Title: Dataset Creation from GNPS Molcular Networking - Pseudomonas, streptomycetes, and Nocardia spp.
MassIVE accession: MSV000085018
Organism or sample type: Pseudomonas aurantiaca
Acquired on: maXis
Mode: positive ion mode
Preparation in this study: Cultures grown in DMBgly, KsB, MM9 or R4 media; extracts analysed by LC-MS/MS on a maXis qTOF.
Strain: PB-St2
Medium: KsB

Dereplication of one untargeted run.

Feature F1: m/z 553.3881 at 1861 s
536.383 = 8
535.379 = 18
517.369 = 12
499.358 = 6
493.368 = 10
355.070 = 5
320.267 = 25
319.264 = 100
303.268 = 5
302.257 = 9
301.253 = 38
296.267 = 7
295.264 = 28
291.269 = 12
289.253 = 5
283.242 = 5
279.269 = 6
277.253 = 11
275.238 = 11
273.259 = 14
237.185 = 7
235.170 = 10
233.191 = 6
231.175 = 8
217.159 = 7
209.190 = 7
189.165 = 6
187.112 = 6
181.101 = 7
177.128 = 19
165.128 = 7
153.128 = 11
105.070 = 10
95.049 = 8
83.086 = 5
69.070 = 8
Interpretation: Best ion formula, uncertain: C35H53O5+.
Annotated peaks: 535.379 C35H51O4+ loss of H2O | 517.369 C35H49O3+ loss of 2 H2O | 499.358 C35H47O2+ loss of 3 H2O | 493.368 C33H49O3+ loss of C2H4O2 | 319.264 C21H35O2+ | 303.268 C21H35O+ | 301.253 C21H33O+ | 295.264 C19H35O2+ | 291.269 C20H35O+ | 289.253 C20H33O+ | 283.242 C21H31+ | 279.269 C19H35O+ | 277.253 C19H33O+ | 275.238 C19H31O+ | 273.259 C20H33+ | 237.185 C15H25O2+ | 235.170 C15H23O2+ | 233.191 C16H25O+ | 231.175 C16H23O+ | 217.159 C15H21O+ | 209.190 C14H25O+ | 189.165 C14H21+ | 187.112 C13H15O+ | 181.101 C14H13+ | 177.128 C12H17O+ | 165.128 C11H17O+ | 153.128 C10H17O+ | 105.070 C8H9+ | 95.049 C6H7O+ | 83.086 C6H11+ | 69.070 C5H9+

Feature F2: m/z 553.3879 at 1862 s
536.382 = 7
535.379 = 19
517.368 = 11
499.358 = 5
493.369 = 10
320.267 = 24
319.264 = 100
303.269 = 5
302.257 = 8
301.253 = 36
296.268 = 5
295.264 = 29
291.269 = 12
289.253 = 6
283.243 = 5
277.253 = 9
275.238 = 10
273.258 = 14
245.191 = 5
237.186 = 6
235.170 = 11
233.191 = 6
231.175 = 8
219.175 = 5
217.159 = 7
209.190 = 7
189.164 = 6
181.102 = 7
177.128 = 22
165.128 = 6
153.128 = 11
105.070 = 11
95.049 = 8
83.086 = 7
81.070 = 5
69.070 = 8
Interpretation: Best ion formula, uncertain: C35H53O5+.
Annotated peaks: 535.379 C35H51O4+ loss of H2O | 517.368 C35H49O3+ loss of 2 H2O | 499.358 C35H47O2+ loss of 3 H2O | 493.369 C33H49O3+ loss of C2H4O2 | 319.264 C21H35O2+ | 303.269 C21H35O+ | 301.253 C21H33O+ | 295.264 C19H35O2+ | 291.269 C20H35O+ | 289.253 C20H33O+ | 283.243 C21H31+ | 277.253 C19H33O+ | 275.238 C19H31O+ | 273.258 C20H33+ | 245.191 C17H25O+ | 237.186 C15H25O2+ | 235.170 C15H23O2+ | 233.191 C16H25O+ | 231.175 C16H23O+ | 219.175 C15H23O+ | 217.159 C15H21O+ | 209.190 C14H25O+ | 189.164 C14H21+ | 181.102 C14H13+ | 177.128 C12H17O+ | 165.128 C11H17O+ | 153.128 C10H17O+ | 105.070 C8H9+ | 95.049 C6H7O+ | 83.086 C6H11+ | 81.070 C6H9+ | 69.070 C5H9+

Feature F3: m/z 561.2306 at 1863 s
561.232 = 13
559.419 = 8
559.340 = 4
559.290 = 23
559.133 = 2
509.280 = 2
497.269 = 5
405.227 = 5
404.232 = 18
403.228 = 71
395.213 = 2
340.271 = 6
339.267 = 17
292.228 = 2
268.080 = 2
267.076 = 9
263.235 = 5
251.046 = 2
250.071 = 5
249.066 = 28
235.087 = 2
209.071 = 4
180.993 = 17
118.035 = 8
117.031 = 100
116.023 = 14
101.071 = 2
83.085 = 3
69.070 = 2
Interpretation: Likely formula C28H42O6S2 ([M+Na]+, ion C28H42NaO6S2+).
Structure candidates for C28H42O6S2 [M+Na]+, most likely first: CCCCCCCCCCCCCCCC(S(=O)(=O)Oc1ccccc1)S(=O)(=O)Oc1ccccc1 (in silico) (0.13) | diphenyl hexadecane-1,16-disulfonate, O=S(=O)(CCCCCCCCCCCCCCCCS(=O)(=O)Oc1ccccc1)Oc1ccccc1 (0.05) | something else (0.82)
Annotated peaks: 561.232 C28H42NaO6S2+ (precursor) | 497.269 C28H42NaO4S+ loss of O2S | 339.267 C22H36NaO+ | 263.235 C16H32NaO+ | 180.993 C6H6NaO3S+ | 117.031 C6H6NaO+ | 116.023 C6H5NaO+•

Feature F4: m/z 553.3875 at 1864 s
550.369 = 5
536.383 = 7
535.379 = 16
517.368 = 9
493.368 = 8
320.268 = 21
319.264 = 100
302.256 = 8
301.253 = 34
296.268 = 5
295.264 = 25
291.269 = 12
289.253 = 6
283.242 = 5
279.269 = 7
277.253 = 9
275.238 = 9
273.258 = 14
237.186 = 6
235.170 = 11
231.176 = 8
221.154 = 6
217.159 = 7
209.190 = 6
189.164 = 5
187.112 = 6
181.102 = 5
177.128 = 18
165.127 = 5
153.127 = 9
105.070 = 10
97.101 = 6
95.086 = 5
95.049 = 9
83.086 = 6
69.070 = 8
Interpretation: Best ion formula, uncertain: C35H53O5+.
Annotated peaks: 535.379 C35H51O4+ loss of H2O | 517.368 C35H49O3+ loss of 2 H2O | 493.368 C33H49O3+ loss of C2H4O2 | 319.264 C21H35O2+ | 301.253 C21H33O+ | 295.264 C19H35O2+ | 291.269 C20H35O+ | 289.253 C20H33O+ | 283.242 C21H31+ | 279.269 C19H35O+ | 277.253 C19H33O+ | 275.238 C19H31O+ | 273.258 C20H33+ | 237.186 C15H25O2+ | 235.170 C15H23O2+ | 231.176 C16H23O+ | 221.154 C14H21O2+ | 217.159 C15H21O+ | 209.190 C14H25O+ | 189.164 C14H21+ | 187.112 C13H15O+ | 181.102 C14H13+ | 177.128 C12H17O+ | 165.127 C11H17O+ | 153.127 C10H17O+ | 105.070 C8H9+ | 97.101 C7H13+ | 95.086 C7H11+ | 95.049 C6H7O+ | 83.086 C6H11+ | 69.070 C5H9+

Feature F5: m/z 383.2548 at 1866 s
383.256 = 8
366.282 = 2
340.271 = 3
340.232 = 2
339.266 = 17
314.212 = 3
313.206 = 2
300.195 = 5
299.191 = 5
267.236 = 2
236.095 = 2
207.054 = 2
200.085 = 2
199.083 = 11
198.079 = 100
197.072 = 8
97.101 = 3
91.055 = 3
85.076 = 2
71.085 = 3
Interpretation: Not annotated.

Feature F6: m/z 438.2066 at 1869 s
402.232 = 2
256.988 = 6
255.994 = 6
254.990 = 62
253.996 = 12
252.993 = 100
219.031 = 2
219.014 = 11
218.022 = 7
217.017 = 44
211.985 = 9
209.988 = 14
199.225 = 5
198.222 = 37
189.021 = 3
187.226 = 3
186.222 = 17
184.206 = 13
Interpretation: Not annotated.

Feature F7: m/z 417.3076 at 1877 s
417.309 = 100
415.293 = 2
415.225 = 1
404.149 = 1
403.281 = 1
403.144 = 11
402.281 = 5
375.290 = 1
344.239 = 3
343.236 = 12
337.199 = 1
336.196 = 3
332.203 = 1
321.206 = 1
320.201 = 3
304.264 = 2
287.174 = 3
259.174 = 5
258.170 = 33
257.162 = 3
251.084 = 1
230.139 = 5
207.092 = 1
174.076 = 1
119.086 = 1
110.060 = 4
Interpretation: Not annotated.

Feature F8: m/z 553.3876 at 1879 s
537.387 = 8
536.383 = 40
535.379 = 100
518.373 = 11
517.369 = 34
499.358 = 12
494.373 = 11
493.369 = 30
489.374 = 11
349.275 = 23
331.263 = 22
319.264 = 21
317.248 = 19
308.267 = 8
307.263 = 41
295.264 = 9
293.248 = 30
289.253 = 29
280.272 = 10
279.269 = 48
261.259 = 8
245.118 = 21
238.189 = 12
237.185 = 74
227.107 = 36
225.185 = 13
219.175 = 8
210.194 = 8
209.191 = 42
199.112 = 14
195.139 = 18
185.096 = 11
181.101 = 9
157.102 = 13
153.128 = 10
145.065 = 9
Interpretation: Ion formula C35H53O5+; adduct and structure open.
Annotated peaks: 535.379 C35H51O4+ loss of H2O | 517.369 C35H49O3+ loss of 2 H2O | 499.358 C35H47O2+ loss of 3 H2O | 493.369 C33H49O3+ loss of C2H4O2 | 489.374 C34H49O2+ loss of CH2O2 + H2O | 349.275 C22H37O3+ | 331.263 C22H35O2+ | 319.264 C21H35O2+ | 317.248 C21H33O2+ | 307.263 C20H35O2+ | 295.264 C19H35O2+ | 293.248 C19H33O2+ | 289.253 C20H33O+ | 279.269 C19H35O+ | 261.259 C19H33+ | 245.118 C15H17O3+ | 237.185 C15H25O2+ | 227.107 C15H15O2+ | 225.185 C14H25O2+ | 219.175 C15H23O+ | 209.191 C14H25O+ | 199.112 C14H15O+ | 195.139 C12H19O2+ | 185.096 C13H13O+ | 181.101 C14H13+ | 157.102 C12H13+ | 153.128 C10H17O+ | 145.065 C10H9O+
